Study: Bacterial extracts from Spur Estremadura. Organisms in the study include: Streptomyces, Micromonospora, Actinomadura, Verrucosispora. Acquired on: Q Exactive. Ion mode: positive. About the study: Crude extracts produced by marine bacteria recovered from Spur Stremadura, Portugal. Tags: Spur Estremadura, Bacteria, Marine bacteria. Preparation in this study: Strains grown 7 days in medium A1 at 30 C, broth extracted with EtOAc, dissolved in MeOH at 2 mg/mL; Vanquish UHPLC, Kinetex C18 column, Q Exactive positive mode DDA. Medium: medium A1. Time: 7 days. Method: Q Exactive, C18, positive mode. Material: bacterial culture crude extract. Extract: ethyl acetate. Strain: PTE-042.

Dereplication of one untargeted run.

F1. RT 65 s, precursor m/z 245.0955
181.097 (100, C9H13N2O2+ (CH4OS lost)), 120.081 (17, C8H10N+), 125.071 (9, C6H9N2O+), 245.096 (8, precursor), 90.977 (5), 154.073 (4), 217.134 (3), 153.102 (3), 227.085 (2), 153.066 (2), 172.112 (2), 98.060 (2), 221.904 (1)
Result: Ion C10H17N2O3S+, likely [M+H]+ of C10H16N2O3S; structure open.
Structure candidates for C10H16N2O3S [M+H]+, most likely first: Cyclo(L-Pro-OMet), C[S+]([O-])CCC1NC(=O)C2CCCN2C1=O 0.24 | none of these 0.76

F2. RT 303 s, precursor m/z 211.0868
211.086 (100, precursor), 196.063 (18, C12H8N2O+•), 182.084 (10, C12H10N2+•), 86.097 (4), 183.149 (2), 168.068 (2, C11H8N2+•), 98.060 (1), 183.092 (1, C12H11N2+ (CO lost)), 138.128 (1), 114.091 (1), 155.154 (1)
Result: Ion C13H11N2O+, likely [M+H]+ of C13H10N2O; structure open.
Structure candidates for C13H10N2O [M+H]+, most likely first: 1-Methoxyphenazine, COc1cccc2nc3ccccc3nc12 0.46 | Pyocyanin, C[n+]1c2ccccc2nc2c([O-])cccc21 0.08 | none of these 0.46

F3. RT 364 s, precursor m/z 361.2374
125.060 (100, C7H9O2+), 201.164 (77, C15H21+), 121.101 (73, C9H13+), 161.133 (50, C12H17+), 107.086 (47, C8H11+), 127.039 (47, C6H7O3+), 219.174 (42, C15H23O+), 159.117 (42, C12H15+), 175.148 (41, C13H19+), 123.117 (39, C9H15+), 145.101 (37, C11H13+), 207.101 (34, C12H15O3+), 119.086 (33, C9H11+), 133.101 (31, C10H13+)
Result: Ion formula C22H33O4+; adduct and structure open.

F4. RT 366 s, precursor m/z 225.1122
127.039 (100, C6H7O3+ (C6H10O lost)), 207.102 (75, C12H15O3+ (H2O lost)), 165.091 (42, C10H13O2+ (C2H4O2 lost)), 113.964 (38), 159.969 (27), 141.959 (25), 160.971 (24), 125.060 (23, C7H9O2+), 81.070 (22, C6H9+), 142.961 (22), 137.096 (18, C9H13O+ (C3H4O3 lost)), 114.965 (17), 119.086 (14, C9H11+), 147.081 (14, C10H11O+ (C2H6O3 lost))
Result: Ion formula C12H17O4+; adduct and structure open.
Structure candidates for C12H16O4 [M+H]+, most likely first: Pogostone, Cc1cc(O)c(C(=O)CCC(C)C)c(=O)o1 0.22 | none of these 0.78

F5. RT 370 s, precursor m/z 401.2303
401.230 (100, precursor), 259.167 (23, C15H24NaO2+), 383.219 (14, C22H32NaO4+ (H2O lost)), 317.171 (4), 307.376 (3), 273.147 (2, C15H22NaO3+), 316.165 (1), 299.162 (1, C17H24NaO3+), 193.895 (1), 383.170 (1), 393.077 (1), 307.336 (1), 329.218 (1), 327.882 (1)
Result: Ion C22H34NaO5+, likely [M+Na]+ of C22H34O5; structure open.
Structure candidates for C22H34O5 [M+Na]+, most likely first: CC=C(C)C(O)C(C)C=CC=C(C)CCC(O)CC1=C(C)C(=O)C(C)(O)O1 0.32 | CC=C(C)C(O)C(C)C=CC=C(C)CCC(O)CC(=O)C(C)=C(O)C(C)=O 0.18 | none of these 0.50

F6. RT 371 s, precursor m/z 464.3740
149.023 (100, C8H5O3+), 85.102 (36, C6H13+), 307.352 (16), 327.097 (11), 307.296 (9), 363.100 (5), 105.074 (4)
Result: Ion formula C28H50NO4+; adduct and structure open. Likely class: Benzene and substituted derivatives.
Structure candidates for C28H46O4 [M+NH4]+, most likely first: Didecyl phthalate, CCCCCCCCCCOC(=O)c1ccccc1C(=O)OCCCCCCCCCC 0.14 | none of these 0.86

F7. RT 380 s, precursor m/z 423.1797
257.081 (100, C15H13O4+), 239.070 (61, C15H11O3+), 295.097 (19, C18H15O4+), 377.175 (18, C24H25O4+ (CH2O2 lost)), 229.087 (16, C14H13O3+), 405.169 (16, C25H25O5+ (H2O lost)), 387.158 (15), 423.179 (15, precursor), 211.075 (13, C14H11O2+), 283.096 (13, C17H15O4+), 151.039 (10, C8H7O3+), 93.070 (9, C7H9+), 183.080 (8, C13H11O+), 363.158 (7, C23H23O4+ (C2H4O2 lost))
Result: Ion formula C25H27O6+; adduct and structure open.

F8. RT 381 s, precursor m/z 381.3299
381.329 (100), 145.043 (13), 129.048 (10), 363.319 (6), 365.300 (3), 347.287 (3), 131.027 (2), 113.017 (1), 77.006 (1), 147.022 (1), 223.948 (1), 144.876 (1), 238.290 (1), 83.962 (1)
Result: Not annotated.

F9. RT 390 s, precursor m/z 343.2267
175.148 (100, C13H19+), 119.086 (70, C9H11+), 201.164 (68, C15H21+), 133.101 (65, C10H13+), 107.086 (60, C8H11+), 121.101 (60, C9H13+), 95.086 (51, C7H11+), 81.070 (50, C6H9+), 93.070 (34, C7H9+), 105.070 (30, C8H9+), 95.016 (28), 159.117 (27, C12H15+), 109.101 (27, C8H13+), 147.117 (22, C11H15+)
Result: Ion formula C22H31O3+; adduct and structure open.

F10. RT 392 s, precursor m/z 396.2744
201.164 (100, C15H21+), 121.101 (58, C9H13+), 159.117 (49, C12H15+), 343.227 (39, C22H31O3+ (2 H2O + NH3 lost)), 145.101 (39, C11H13+), 175.148 (33, C13H19+), 107.086 (31, C8H11+), 127.039 (30, C6H7O3+), 161.132 (27, C12H17+), 93.070 (24, C7H9+), 109.101 (22, C8H13+), 133.101 (21, C10H13+), 225.112 (19, C12H17O4+), 215.180 (19, C16H23+)
Result: Ion formula C22H38NO5+; adduct and structure open.

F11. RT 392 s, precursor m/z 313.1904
177.066 (100, C9H9N2O2+), 137.132 (39, C10H17+), 95.086 (14, C7H11+), 81.070 (12, C6H9+), 109.102 (1)
Result: Ion formula C19H25N2O2+; adduct and structure open.

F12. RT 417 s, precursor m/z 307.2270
307.227 (100, precursor), 109.065 (45, C7H9O+), 251.164 (27, C15H23O3+ (C4H8 lost)), 289.217 (15, C19H29O2+ (H2O lost)), 165.127 (10, C11H17O+), 93.070 (6, C7H9+), 229.002 (6), 81.070 (6, C6H9+), 121.102 (5, C9H13+), 107.085 (5, C8H11+), 97.065 (5, C6H9O+), 119.086 (5, C9H11+), 80.948 (4), 95.086 (4, C7H11+)
Result: Ion formula C19H31O3+; adduct and structure open.

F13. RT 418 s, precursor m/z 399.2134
399.214 (100, precursor), 315.156 (40, C17H24NaO4+ (C5H8O lost)), 336.327 (12), 319.299 (9), 95.086 (6, C7H11+), 189.016 (5, C8H6NaO4+), 171.005 (4), 81.070 (4, C6H9+), 307.360 (4), 273.073 (3), 109.102 (3, C8H13+), 123.117 (3, C9H15+), 301.291 (3), 161.132 (2, C12H17+)
Result: Ion C22H32NaO5+, likely [M+Na]+ of C22H32O5; structure open.
Structure candidates for C22H32O5 [M+Na]+, most likely first: 1-O-nonyl 2-O-(oxolan-2-ylmethyl) benzene-1,2-dicarboxylate, CCCCCCCCCOC(=O)c1ccccc1C(=O)OCC1CCCO1 0.46 | none of these 0.54

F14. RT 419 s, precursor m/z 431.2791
139.112 (100, C9H15O+), 149.023 (42, C8H5O3+), 121.101 (34, C9H13+), 85.102 (23, C6H13+), 95.086 (17, C7H11+), 93.070 (10, C7H9+), 81.070 (9, C6H9+), 109.102 (4, C8H13+), 90.977 (4), 97.065 (4), 226.952 (3), 83.050 (3), 158.964 (2), 127.149 (2)
Result: Level 4: C26H38O5 | [M+H]+.

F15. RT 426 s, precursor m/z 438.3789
89.060 (100), 239.149 (80, C10H23O6+), 133.086 (74), 85.102 (14, C6H13+), 149.024 (13), 177.113 (10), 307.230 (9), 421.350 (9), 307.199 (8), 151.096 (8, C6H15O4+), 307.258 (7), 150.026 (5), 121.028 (4), 179.076 (4)
Result: Ion C23H52NO6+, likely [M+NH4]+ of C23H48O6; structure open.
Structure candidates for C23H48O6 [M+NH4]+, most likely first: 2-[2-[2-[2-(2-tridecoxyethoxy)ethoxy]ethoxy]ethoxy]ethanol, CCCCCCCCCCCCCOCCOCCOCCOCCOCCO 0.30 | none of these 0.70

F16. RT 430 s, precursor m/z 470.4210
85.102 (100, C6H13+), 155.070 (78, C8H11O3+), 81.070 (23, C6H9+), 127.148 (22, C9H19+), 127.075 (16, C7H11O2+), 281.211 (15), 109.065 (12, C7H9O+), 307.328 (11), 307.358 (10), 149.024 (8), 307.297 (7), 454.317 (5), 427.924 (5)
Result: Ion formula C28H56NO4+; adduct and structure open.

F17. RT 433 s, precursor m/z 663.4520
495.266 (100, C30H40O4P+), 439.202 (56, C26H32O4P+), 551.329 (54, C34H48O4P+), 383.141 (38, C22H24O4P+), 607.390 (31, C38H56O4P+ (C4H8 lost)), 327.078 (24), 663.449 (11, precursor), 307.349 (4), 307.321 (3), 607.296 (3), 210.263 (2), 504.351 (2), 458.879 (2), 307.108 (2)
Result: C42H63O4P, [M+H]+: Tris(2,4-di-tert-butylphenyl)phosphate or an isomer (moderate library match). CC(C)(C)c1ccc(OP(=O)(Oc2ccc(C(C)(C)C)cc2C(C)(C)C)Oc2ccc(C(C)(C)C)cc2C(C)(C)C)c(C(C)(C)C)c1

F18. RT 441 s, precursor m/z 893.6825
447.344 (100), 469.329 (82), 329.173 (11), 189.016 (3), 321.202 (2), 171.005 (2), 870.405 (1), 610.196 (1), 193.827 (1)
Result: No confident match or formula.

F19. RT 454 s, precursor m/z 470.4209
155.070 (100, C8H11O3+), 85.102 (33, C6H13+), 81.071 (23, C6H9+), 109.065 (15, C7H9O+), 89.060 (14), 127.076 (13, C7H11O2+), 281.211 (13), 133.086 (7), 127.148 (5, C9H19+), 173.081 (5, C8H13O4+), 177.113 (3), 192.779 (3), 378.139 (2), 95.086 (2)
Result: Ion formula C28H56NO4+; adduct and structure open.

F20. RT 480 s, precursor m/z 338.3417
338.341 (100, precursor), 97.102 (53, C7H13+), 83.086 (47, C6H11+), 321.315 (43, C22H41O+ (NH3 lost)), 303.304 (37, C22H39+ (H2O + NH3 lost)), 95.086 (34, C7H11+), 135.117 (31, C10H15+), 81.070 (27, C6H9+), 109.102 (26, C8H13+), 149.132 (23, C11H17+), 111.117 (23, C8H15+), 121.101 (22, C9H13+), 107.086 (17, C8H11+), 100.076 (17, C5H10NO+)
Result: Ion C22H44NO+, likely [M+H]+ of C22H43NO; structure open.
